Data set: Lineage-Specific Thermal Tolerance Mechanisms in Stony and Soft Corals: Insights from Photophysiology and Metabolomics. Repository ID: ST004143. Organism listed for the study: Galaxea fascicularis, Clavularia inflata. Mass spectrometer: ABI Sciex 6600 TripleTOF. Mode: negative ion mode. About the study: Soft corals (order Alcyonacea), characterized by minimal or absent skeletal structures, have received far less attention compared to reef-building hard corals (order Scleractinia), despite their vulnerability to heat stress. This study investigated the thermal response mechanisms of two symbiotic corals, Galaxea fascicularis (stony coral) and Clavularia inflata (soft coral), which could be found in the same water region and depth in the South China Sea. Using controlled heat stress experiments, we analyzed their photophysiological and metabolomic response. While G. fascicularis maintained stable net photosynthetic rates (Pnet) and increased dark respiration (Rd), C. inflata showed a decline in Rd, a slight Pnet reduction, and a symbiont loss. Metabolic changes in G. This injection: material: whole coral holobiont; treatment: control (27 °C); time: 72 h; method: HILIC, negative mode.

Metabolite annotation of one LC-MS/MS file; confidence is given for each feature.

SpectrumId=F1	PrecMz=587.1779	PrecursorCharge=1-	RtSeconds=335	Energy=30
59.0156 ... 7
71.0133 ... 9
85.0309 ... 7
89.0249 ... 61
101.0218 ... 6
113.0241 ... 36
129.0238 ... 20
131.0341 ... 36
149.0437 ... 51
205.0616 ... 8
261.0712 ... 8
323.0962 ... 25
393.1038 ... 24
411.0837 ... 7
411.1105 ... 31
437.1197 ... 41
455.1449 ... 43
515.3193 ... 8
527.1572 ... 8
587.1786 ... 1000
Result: Peaks explained: 455.1449 C17H27O14-, 149.0437 C5H9O5-, 89.0249 C3H5O3-. The ion is C22H35O18-. Likely class: Organooxygen compounds.

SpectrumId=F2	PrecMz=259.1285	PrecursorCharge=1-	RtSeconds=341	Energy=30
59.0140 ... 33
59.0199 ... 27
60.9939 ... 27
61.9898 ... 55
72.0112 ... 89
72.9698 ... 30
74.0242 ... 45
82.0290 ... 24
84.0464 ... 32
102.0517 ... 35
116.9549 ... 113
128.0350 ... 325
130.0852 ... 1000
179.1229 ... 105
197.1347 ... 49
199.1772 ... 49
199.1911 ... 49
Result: Peaks explained: 130.0852 C6H12NO2-, 128.0350 C5H6NO3-. The ion is C11H19N2O5-. Likely class: Carboxylic acids and derivatives.

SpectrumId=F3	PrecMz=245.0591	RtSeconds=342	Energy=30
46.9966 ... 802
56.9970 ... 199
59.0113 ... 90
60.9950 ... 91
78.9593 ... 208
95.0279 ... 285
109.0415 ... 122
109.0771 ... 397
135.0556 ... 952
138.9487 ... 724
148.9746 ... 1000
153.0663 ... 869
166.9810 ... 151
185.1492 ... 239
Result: Unknown.

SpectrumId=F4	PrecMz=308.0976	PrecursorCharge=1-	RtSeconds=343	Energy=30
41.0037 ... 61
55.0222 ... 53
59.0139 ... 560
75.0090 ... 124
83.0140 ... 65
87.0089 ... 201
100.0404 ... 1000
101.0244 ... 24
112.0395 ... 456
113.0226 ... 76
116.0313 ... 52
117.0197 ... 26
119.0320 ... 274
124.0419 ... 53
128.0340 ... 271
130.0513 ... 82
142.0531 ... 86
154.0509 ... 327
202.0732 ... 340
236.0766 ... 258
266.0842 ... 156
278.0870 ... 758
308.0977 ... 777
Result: Likely formula C11H19NO9 ([M-H]-, ion C11H18NO9-). Likely class: Organooxygen compounds.
Candidates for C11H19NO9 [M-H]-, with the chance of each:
  CC(=O)NC1C(OC(CO)C(=O)O)OC(CO)C(O)C1O (in silico), p=15%
  CC(=O)N(C(CO)C(=O)O)C1OC(CO)C(O)C(O)C1O, p=4%
  other, p=81%

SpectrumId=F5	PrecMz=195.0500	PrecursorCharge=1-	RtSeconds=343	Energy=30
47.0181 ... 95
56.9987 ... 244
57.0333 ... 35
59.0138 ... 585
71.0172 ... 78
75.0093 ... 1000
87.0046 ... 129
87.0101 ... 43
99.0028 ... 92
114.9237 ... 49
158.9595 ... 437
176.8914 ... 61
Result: Assigned ions: 87.0101 C3H3O3-, 75.0093 C2H3O3-, 59.0138 C2H3O2-, 56.9987 C2HO2-. Likely formula C6H12O7 ([M-H]-, ion C6H11O7-).
Candidates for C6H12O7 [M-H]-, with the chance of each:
  Gluconic acid, O=C(O)C(O)C(O)C(O)C(O)CO, p=30%
  6-(hydroxymethyl)oxane-2,2,3,4,5-pentol, OCC1OC(O)(O)C(O)C(O)C1O, p=11%
  2,3,3,4,5,6-hexahydroxyhexanal, O=CC(O)C(O)(O)C(O)C(O)CO, p=10%
  6-(hydroxymethyl)oxane-2,3,3,4,5-pentol, OCC1OC(O)C(O)(O)C(O)C1O, p=6%
  2-hydroperoxy-3,4,5,6-tetrahydroxyhexanal, O=CC(OO)C(O)C(O)C(O)CO, p=5%
  other, p=38%

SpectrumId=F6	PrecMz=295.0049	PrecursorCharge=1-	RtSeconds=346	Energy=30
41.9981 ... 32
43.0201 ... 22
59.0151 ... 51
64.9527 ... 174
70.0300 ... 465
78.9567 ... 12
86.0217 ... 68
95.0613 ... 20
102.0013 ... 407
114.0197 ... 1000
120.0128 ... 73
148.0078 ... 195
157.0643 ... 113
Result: Likely formula C8H12N2O6S2 ([M-H]-, ion C8H11N2O6S2-). Likely class: Carboxylic acids and derivatives.
Candidates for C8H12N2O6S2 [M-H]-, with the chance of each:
  O=CNC(CSSCC(NC=O)C(=O)O)C(=O)O, p=48%
  O=CNC(CSSCC(C=O)NC(=O)O)C(=O)O, p=12%
  NC(CSSCC(C(=O)O)N(C=O)C=O)C(=O)O, p=6%
  other, p=34%

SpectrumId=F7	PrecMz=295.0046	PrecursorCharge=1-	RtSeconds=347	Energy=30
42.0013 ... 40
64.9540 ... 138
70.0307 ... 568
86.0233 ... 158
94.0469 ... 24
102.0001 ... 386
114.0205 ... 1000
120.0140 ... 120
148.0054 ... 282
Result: Likely formula C8H12N2O6S2 ([M-H]-, ion C8H11N2O6S2-). Likely class: Carboxylic acids and derivatives.
Candidates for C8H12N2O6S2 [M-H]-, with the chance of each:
  O=CNC(CSSCC(NC=O)C(=O)O)C(=O)O, p=48%
  O=CNC(CSSCC(C=O)NC(=O)O)C(=O)O, p=12%
  NC(CSSCC(C(=O)O)N(C=O)C=O)C(=O)O, p=6%
  other, p=34%

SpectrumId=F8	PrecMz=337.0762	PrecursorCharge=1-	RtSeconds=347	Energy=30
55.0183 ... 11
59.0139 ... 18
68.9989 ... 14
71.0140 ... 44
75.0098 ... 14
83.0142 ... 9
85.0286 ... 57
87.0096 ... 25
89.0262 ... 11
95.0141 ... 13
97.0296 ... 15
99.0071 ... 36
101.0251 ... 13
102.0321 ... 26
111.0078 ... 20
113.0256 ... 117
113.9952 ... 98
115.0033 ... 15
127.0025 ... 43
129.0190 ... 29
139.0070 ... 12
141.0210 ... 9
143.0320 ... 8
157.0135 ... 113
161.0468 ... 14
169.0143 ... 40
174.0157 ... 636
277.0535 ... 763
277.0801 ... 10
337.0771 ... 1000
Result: Losses: C6H12O6 (a hexose) to 157.0135. Characteristic ions: 113.0256 hexuronic-acid or hexose ring fragment. Level 3: C12H18O11 | [M-H]- | ascorbyl glucoside or isomer | O=C1OC(C(O)CO)C(O)=C1OC1OC(CO)C(O)C(O)C1O. Belongs to Fatty Acyls.
